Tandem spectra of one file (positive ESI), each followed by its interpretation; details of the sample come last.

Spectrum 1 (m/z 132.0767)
strong (>30%): 90.0554 [C3H8NO2+ loss of CH2N2] 132.0773 [C4H10N3O2+ (precursor)]
medium (5-30%): 86.0976
weak (<5%): 58.0655 [C3H8N+ loss of CH2N2O2] 69.0718 72.0563 86.0703 87.0573 87.0835 114.0640 115.0472
Annotation: C4H9N3O2, seen as [M+H]+; assigned to Creatine, CN(CC(=O)O)C(=N)N. Likely class: Carboxylic acids and derivatives. RT = 0.4 min.
Chance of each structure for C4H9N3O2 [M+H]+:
Creatine, CN(CC(=O)O)C(=N)N: 94%
something else: 6%

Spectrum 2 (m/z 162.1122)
strong (>30%): 162.1118 [C7H16NO3+ (precursor)]
medium (5-30%): 58.0660 [C3H8N+ loss of C4H8O3] 60.0816 [C3H10N+ loss of C4H6O3] 85.0283 [C4H5O2+ loss of C3H11NO] 102.0911 [C5H12NO+ loss of C2H4O2] 103.0400 [C4H7O3+ loss of C3H9N] 120.9662
weak (<5%): 57.0340 [C3H5O+ loss of C4H11NO2] 59.0744
Annotation: Composition C7H16NO3+; not identified further. RT = 0.4 min

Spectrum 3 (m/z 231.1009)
strong (>30%): 185.0971 [C13H13O+ loss of CH2O2]
medium (5-30%): 115.0549 [C9H7+ loss of C5H8O3] 141.0685 152.0611 153.0704 [C12H9+ loss of C2H6O3] 154.0769 155.0855 [C12H11+ loss of C2H4O3] 158.0734 [C11H10O+•] 169.0643 [C12H9O+ loss of C2H6O2] 170.0719 [C12H10O+•] 231.1016 [C14H15O3+ (precursor)]
weak (<5%): 128.0639 142.0754 154.0851
Annotation: C14H15O3+; most likely C14H14O3 as [M+H]+. No structure assigned. RT = 0.4 min

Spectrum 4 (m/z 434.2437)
strong (>30%): 119.0852 [C9H11+] 417.2169 [C26H29N2O3+ loss of NH3]
medium (5-30%): 120.0886 121.0917 135.0798 [C9H11O+] 136.0833 283.1429 [C17H19N2O2+ loss of C9H13NO] 434.2441 [C26H32N3O3+ (precursor)]
weak (<5%): 107.0846 137.0859 282.1407 416.2139
Annotation: Level 4: C26H32N3O3+. RT = 0.6 min

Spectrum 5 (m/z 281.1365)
strong (>30%): 135.0811 [C9H11O+ loss of C6H10O4] 281.1400 [C15H21O5+ (precursor)]
medium (5-30%): 55.0588 57.0363 69.0353 83.0504 85.0303 91.0399 [C3H7O3+ loss of C12H14O2] 91.0556 98.9810 105.0687 107.0851 [C8H11+ loss of C7H10O5] 111.0451 [C6H7O2+ loss of C9H14O3] 119.0863 [C9H11+ loss of C6H10O5] 129.0549 [C6H9O3+ loss of C9H12O2] 133.0651 [C9H9O+ loss of C6H12O4] 147.0652 [C6H11O4+ loss of C9H10O] 263.2101
weak (<5%): 55.0204 61.0318 79.0573 160.9923 245.1040
Annotation: Composition C15H21O5+; not identified further. RT = 0.7 min

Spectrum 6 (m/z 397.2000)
strong (>30%): 119.0856 [C9H11+] 397.2014 [C24H29O5+ (precursor)]
medium (5-30%): 133.0656 [C9H9O+] 149.0240 [C8H5O3+]
weak (<5%): 107.0841 115.0491 117.0690 150.0267 159.1147 195.1219 211.1135 247.1222 256.9726
Annotation: Composition C24H29O5+; not identified further. RT = 0.7 min.
Chance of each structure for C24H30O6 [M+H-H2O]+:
Dimethyldibenzylidene sorbitol, Cc1ccc(C2OC3COC(c4ccc(C)c(C)c4)OC3C(C(O)CO)O2)cc1C: 21%
Cc1ccc(C)c(C2OC3COC(c4cc(C)ccc4C)OC3C(C(O)CO)O2)c1: 7%
something else: 72%

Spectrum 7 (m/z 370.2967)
strong (>30%): 370.2934 [C21H40NO4+ (precursor)]
medium (5-30%): 85.0287 [C4H5O2+] 311.2199 314.1235
weak (<5%): 57.0784 60.0883 83.0509 84.0522 144.1011 175.0159 191.1800 [C14H23+ loss of C7H17NO4] 209.1901 [C14H25O+ loss of C7H15NO3] 209.2038 257.0571 257.0741 258.0608 299.1757 307.1421 313.1169 353.1786 353.2237
Annotation: Level 3: CAR 14:1 | C21H39NO4 | [M+H]+. RT = 0.9 min

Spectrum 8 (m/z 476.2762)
strong (>30%): 335.2572 [C21H35O3+ loss of C2H8NO4P] 476.2789 [C23H43NO7P+ (precursor)]
medium (5-30%): 185.0972 [C13H13O+] 231.1008 381.1901 458.2649 [C23H41NO6P+ loss of H2O]
weak (<5%): 133.0611 304.2728
Annotation: LPE 18:3, C23H42NO7P, [M+H]+; lysophosphatidylethanolamine by its class-specific fragments. RT = 1.2 min

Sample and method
Organism: Homo sapiens
This injection: material: serum; method: positive mode; time: baseline; clinical group: stopped therapy within 6 months due to arthralgia; treatment: before aromatase inhibitor therapy
Dataset: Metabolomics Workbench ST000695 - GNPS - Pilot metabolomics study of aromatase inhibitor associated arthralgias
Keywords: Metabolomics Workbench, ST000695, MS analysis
